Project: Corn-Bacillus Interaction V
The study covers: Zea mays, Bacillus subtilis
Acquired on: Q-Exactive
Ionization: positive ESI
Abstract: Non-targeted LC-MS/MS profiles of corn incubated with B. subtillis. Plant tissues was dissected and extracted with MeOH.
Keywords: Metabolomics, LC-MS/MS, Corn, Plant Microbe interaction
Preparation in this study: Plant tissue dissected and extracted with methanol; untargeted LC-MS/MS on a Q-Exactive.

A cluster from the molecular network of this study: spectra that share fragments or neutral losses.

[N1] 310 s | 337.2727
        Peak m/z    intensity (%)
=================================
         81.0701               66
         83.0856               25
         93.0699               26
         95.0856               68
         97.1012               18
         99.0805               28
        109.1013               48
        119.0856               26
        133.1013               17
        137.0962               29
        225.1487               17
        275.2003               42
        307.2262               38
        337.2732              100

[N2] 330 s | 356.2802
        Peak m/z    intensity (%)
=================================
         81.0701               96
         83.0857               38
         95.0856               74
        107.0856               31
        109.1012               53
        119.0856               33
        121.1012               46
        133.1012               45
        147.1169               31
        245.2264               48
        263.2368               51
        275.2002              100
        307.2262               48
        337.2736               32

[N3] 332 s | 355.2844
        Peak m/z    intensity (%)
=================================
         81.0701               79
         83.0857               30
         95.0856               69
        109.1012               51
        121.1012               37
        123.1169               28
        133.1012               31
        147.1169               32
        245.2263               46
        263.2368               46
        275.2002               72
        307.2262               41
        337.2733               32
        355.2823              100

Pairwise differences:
N2 = N3 +N -CH (0.9957)
N3 = N1 +H2O (18.0117)

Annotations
N3: Main product ions: 95.0856 C7H11+, 81.0701 C6H9+. Level 3: C21H38O4 | [M+H]+ | MG 18:2 or isomer. Compound class: monoacylglycerol.
N2: Level 3: related to FA 18:2 amide of glycine, with +H2O (+18.0106 Da). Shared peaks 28, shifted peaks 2. Ion formula C20H38NO4+. Treat the relationship as a lead only.
N1: Ion formula C21H37O3+; adduct and structure open.
